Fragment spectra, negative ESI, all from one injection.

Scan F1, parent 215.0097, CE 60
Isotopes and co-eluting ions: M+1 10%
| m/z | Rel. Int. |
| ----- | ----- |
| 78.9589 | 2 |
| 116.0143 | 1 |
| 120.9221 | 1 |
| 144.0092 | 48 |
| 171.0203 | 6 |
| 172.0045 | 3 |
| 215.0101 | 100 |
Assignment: Ion C10H3N2O4-, likely [M-H]- of C10H4N2O4; structure open. It comes off at 457 s.
Possible structures for C10H4N2O4 [M-H]- (probability): 0.49 pyrrolo[3,4-f]isoindole-1,3,5,7-tetrone, O=c1[nH]c(=O)c2cc3c(=O)[nH]c(=O)c3cc12; 0.11 pyrrolo[3,4-e]isoindole-1,3,6,8-tetrone, O=c1[nH]c(=O)c2c1ccc1c(=O)[nH]c(=O)c12; 0.04 3,5-diiminofuro[3,4-f][2]benzofuran-1,7-dione, N=c1oc(=O)c2cc3c(=O)oc(=N)c3cc12; 0.36 other

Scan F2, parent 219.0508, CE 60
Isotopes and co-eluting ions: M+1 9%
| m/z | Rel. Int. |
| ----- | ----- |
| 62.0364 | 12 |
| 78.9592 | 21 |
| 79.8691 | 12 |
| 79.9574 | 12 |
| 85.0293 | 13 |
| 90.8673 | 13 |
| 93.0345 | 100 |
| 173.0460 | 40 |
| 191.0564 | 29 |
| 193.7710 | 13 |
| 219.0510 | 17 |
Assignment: The ion is C8H11O7-. It comes off at 464 s.

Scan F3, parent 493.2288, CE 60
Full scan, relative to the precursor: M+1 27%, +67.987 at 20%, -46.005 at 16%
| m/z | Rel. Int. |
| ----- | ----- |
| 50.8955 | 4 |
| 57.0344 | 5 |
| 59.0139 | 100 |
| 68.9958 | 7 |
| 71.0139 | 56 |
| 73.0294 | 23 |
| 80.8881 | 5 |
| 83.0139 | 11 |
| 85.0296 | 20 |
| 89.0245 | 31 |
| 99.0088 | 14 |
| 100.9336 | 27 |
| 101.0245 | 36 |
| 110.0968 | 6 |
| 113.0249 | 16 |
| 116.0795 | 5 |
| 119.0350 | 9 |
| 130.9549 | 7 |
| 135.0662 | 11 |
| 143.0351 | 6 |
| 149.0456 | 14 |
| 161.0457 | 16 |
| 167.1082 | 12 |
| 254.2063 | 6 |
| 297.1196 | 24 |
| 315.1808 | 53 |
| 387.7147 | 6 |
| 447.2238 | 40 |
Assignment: Assigned ions: 71.0139 C3H3O2-, 59.0139 C2H3O2-. The ion is C22H37O12-. It comes off at 469 s.

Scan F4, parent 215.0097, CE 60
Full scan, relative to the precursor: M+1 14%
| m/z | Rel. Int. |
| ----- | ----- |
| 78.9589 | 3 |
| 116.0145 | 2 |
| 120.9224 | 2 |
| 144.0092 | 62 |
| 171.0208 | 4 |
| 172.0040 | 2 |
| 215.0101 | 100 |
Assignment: Ion C10H3N2O4-, likely [M-H]- of C10H4N2O4; structure open. It comes off at 466 s.
Possible structures for C10H4N2O4 [M-H]- (probability): 0.49 pyrrolo[3,4-f]isoindole-1,3,5,7-tetrone, O=c1[nH]c(=O)c2cc3c(=O)[nH]c(=O)c3cc12; 0.11 pyrrolo[3,4-e]isoindole-1,3,6,8-tetrone, O=c1[nH]c(=O)c2c1ccc1c(=O)[nH]c(=O)c12; 0.04 3,5-diiminofuro[3,4-f][2]benzofuran-1,7-dione, N=c1oc(=O)c2cc3c(=O)oc(=N)c3cc12; 0.36 other

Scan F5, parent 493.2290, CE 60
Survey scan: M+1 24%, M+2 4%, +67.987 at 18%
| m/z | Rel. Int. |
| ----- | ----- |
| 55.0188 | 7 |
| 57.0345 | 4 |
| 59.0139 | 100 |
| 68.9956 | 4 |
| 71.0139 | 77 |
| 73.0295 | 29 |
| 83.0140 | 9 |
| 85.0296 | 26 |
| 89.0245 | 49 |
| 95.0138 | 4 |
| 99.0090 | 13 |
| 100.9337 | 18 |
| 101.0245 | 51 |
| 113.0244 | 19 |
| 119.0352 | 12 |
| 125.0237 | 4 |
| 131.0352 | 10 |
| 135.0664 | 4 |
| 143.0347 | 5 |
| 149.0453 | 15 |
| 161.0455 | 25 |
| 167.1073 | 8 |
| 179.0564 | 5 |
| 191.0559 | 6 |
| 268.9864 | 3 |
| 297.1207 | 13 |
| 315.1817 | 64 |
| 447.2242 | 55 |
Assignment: The ion is C22H37O12-. Likely class: Prenol lipids. It comes off at 460 s.

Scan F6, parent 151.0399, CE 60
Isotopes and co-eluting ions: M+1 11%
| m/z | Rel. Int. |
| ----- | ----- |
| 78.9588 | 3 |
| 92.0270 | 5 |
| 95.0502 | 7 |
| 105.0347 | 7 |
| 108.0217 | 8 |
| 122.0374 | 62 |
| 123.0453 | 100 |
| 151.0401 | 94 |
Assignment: The ion is C8H7O3-. It comes off at 453 s.

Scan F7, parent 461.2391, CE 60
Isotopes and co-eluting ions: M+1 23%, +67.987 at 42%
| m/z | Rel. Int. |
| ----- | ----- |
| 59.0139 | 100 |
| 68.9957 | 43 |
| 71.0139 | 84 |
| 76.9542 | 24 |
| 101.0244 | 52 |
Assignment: Peaks explained: 71.0139 C3H3O2-, 59.0139 C2H3O2-. The ion is C22H37O10-. It comes off at 463 s.

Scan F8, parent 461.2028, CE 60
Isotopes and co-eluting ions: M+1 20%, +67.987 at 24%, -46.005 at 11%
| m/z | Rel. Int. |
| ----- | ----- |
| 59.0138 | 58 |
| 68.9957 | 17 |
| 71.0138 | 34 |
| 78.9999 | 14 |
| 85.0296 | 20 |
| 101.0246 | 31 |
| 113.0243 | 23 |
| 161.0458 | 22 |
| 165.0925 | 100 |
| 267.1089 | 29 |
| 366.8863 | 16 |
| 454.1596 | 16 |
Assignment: The ion is C21H33O11-. It comes off at 460 s.

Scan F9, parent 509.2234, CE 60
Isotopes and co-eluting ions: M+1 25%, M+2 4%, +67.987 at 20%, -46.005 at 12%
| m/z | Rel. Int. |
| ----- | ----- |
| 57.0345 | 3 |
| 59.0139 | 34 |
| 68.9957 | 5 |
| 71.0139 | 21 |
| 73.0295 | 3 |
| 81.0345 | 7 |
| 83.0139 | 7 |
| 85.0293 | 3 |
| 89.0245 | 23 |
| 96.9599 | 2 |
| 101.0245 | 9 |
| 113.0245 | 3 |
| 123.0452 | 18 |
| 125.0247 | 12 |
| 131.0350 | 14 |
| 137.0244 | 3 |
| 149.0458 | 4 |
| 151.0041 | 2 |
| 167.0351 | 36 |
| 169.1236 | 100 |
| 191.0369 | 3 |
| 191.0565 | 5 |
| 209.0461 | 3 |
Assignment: Peaks explained: 169.1236 C10H17O2-, 167.0351 C8H7O4-, 89.0245 C3H5O3-, 59.0139 C2H3O2-. The ion is C22H37O13-. It comes off at 461 s.

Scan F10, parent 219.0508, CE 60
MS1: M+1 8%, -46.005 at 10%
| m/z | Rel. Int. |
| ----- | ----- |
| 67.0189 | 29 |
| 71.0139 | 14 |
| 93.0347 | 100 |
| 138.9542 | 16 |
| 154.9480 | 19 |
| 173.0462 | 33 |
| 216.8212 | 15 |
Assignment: The ion is C8H11O7-. It comes off at 473 s.

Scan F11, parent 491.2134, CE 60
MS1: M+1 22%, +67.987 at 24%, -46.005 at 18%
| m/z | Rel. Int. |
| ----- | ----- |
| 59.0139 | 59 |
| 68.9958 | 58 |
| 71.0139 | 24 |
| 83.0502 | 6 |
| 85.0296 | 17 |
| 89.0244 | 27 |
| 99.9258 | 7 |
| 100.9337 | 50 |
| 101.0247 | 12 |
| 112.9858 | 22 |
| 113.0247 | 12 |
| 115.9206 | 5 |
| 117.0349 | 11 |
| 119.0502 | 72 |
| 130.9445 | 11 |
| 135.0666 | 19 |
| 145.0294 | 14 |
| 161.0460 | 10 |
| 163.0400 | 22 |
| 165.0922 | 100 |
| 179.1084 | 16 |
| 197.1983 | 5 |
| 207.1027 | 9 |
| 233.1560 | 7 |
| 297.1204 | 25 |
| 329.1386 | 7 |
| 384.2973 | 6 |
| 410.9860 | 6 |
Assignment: Main product ions: 165.0922 C10H13O2-, 119.0502 C8H7O-, 89.0244 C3H5O3-, 59.0139 C2H3O2-. The ion is C22H35O12-. It comes off at 451 s.

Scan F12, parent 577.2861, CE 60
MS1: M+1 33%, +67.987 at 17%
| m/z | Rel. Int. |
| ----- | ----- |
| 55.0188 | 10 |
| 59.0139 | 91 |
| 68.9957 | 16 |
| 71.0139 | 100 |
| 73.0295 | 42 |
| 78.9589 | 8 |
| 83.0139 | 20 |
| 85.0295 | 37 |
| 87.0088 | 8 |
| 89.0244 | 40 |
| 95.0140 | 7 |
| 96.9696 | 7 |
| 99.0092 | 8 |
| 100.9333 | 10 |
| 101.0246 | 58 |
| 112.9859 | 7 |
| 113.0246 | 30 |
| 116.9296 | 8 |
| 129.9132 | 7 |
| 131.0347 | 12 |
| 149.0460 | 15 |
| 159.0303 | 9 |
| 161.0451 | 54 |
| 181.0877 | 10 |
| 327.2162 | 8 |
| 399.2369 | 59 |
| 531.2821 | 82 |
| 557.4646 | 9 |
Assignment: Main product ions: 531.2821 C26H43O11-, 71.0139 C3H3O2-, 59.0139 C2H3O2-. Level 3: related to the [M+HCOO]- ion of a known compound, CC12CCC(C(OC3OC(COC4OCC(O)(CO)C4O)C(O)C(O)C3O)C1)C(C)(C)O2, with +C5H8 (+68.0626 Da). Formula C26H44O11, [M+HCOO]-. The scaffold is a hypothesis. It comes off at 456 s.

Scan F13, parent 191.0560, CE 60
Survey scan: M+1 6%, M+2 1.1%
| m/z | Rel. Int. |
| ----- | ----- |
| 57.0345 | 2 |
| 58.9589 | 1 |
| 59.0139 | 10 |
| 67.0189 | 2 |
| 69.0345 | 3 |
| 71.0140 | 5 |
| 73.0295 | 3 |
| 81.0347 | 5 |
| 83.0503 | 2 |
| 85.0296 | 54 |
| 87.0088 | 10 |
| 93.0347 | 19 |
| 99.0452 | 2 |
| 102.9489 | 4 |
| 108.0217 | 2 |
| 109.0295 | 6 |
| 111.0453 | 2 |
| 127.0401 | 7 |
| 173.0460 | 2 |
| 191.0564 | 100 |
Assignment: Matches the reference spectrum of Quinic acid. Formula C7H12O6, ion [M-H]-, structure O=C(O)C1(O)CC(O)C(O)C(O)C1. It comes off at 471 s.

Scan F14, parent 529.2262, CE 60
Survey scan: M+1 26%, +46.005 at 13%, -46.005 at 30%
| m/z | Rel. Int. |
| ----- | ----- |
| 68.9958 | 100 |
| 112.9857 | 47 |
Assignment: The ion is C23H38NaO12-. This ion alone may not settle the call. It comes off at 457 s.

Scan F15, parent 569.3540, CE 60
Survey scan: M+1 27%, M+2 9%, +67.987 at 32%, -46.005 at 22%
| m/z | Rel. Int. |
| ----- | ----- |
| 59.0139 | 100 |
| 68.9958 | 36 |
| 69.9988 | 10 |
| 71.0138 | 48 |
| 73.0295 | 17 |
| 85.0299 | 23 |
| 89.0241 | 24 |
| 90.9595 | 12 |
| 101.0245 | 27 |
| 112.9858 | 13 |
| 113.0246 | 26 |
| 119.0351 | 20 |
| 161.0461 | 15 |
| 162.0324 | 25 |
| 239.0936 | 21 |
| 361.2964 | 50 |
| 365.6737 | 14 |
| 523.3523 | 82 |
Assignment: Peaks explained: 361.2964 C20H41O5-, 101.0245 C4H5O3-, 71.0138 C3H3O2-, 59.0139 C2H3O2-. The ion is C27H53O12-. It comes off at 454 s.

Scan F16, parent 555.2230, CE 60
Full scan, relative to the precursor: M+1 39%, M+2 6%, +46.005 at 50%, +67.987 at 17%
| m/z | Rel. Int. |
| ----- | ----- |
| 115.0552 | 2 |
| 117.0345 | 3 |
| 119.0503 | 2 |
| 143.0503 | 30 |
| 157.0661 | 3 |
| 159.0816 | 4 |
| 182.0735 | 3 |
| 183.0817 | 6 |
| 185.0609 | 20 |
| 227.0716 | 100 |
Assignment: Best ion formula, uncertain: C30H35O10-. It comes off at 474 s.

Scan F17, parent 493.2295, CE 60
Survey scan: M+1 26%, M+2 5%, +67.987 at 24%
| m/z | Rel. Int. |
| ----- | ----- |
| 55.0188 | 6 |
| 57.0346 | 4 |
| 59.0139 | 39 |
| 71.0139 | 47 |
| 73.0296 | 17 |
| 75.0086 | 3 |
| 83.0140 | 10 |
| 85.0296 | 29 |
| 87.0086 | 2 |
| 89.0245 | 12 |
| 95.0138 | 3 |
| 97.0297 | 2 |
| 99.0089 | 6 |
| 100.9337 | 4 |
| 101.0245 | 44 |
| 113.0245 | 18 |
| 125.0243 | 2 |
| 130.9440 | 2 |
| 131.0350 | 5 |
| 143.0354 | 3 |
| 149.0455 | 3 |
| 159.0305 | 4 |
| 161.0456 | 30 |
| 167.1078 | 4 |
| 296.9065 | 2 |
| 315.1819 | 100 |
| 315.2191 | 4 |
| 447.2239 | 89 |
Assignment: The ion is C22H37O12-. It comes off at 451 s.

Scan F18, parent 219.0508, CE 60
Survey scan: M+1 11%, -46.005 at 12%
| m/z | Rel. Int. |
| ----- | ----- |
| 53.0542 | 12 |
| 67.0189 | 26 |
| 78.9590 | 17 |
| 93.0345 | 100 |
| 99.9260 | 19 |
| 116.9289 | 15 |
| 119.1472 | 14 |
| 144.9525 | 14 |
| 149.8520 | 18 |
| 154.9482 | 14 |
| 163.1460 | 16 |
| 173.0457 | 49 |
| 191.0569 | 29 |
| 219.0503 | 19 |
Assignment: Fragment formulas: 191.0569 C7H11O6-, 173.0457 C7H9O5-, 93.0345 C6H5O-. The ion is C8H11O7-. It comes off at 455 s.

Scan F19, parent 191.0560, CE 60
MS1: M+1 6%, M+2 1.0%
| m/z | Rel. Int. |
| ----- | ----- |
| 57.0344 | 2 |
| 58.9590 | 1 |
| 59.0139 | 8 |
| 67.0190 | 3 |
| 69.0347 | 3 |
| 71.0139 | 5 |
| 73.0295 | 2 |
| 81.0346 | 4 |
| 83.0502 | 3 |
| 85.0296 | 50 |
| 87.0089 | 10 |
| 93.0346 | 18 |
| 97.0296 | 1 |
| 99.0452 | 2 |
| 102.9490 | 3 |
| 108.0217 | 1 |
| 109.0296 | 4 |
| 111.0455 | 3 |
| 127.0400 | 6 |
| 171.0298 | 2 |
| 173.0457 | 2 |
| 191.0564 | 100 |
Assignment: Main product ions: 127.0400 C6H7O3-, 93.0346 C6H5O-, 87.0089 C3H3O3-, 85.0296 C4H5O2-, 71.0139 C3H3O2-, 59.0139 C2H3O2-. [M-H]- of Quinic acid (C7H12O6); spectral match. C(=O)(O)C1(O)CC(O)C(O)C(O)C1 Co-elutes with F18, which gives this ion as a fragment: possibly formed in the source. It comes off at 453 s.

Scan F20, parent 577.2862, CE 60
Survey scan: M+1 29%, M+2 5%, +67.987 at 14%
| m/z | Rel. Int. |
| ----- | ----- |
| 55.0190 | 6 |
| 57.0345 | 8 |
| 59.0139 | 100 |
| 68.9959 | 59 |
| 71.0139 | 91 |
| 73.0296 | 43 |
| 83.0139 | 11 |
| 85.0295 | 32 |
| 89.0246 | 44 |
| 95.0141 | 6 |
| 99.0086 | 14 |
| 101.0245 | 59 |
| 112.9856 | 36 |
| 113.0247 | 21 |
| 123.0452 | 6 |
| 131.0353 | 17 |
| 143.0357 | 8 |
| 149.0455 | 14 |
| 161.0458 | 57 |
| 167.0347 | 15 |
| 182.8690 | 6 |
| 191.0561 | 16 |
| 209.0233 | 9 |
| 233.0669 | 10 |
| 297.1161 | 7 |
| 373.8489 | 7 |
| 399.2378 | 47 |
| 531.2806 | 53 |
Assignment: Assigned ions: 531.2806 C26H43O11-, 161.0458 C6H9O5-, 101.0245 C4H5O3-, 89.0246 C3H5O3-, 71.0139 C3H3O2-, 59.0139 C2H3O2-. The ion is C27H45O13-. It comes off at 465 s.

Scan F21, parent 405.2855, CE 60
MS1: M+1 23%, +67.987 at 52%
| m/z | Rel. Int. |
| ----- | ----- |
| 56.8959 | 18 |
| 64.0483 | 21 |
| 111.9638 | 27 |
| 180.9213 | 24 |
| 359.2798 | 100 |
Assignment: The ion is C21H41O7-. It comes off at 474 s.

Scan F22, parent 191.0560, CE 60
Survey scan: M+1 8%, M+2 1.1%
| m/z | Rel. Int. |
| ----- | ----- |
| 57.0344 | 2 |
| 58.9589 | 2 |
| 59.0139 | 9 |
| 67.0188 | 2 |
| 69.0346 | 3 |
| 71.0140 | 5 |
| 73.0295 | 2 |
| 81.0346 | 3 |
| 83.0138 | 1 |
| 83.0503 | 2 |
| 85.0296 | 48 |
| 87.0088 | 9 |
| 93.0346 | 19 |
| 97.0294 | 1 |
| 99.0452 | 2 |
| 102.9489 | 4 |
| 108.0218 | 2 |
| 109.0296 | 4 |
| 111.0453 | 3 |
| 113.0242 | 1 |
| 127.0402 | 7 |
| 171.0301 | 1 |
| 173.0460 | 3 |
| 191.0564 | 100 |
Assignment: Neutral formula C7H12O6 ([M-H]-); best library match Quinic acid, SMILES C1(O)(C(=O)O)CC(O)C(O)C(O)C1. May be an in-source fragment of F20. It comes off at 462 s.

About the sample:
Organism or sample type: Quercus ilex
Acquired on: Thermo Q Exactive Orbitrap
Treatment: control (watered, not inoculated)
Material: leaf
Time: day 12
Method: negative mode
This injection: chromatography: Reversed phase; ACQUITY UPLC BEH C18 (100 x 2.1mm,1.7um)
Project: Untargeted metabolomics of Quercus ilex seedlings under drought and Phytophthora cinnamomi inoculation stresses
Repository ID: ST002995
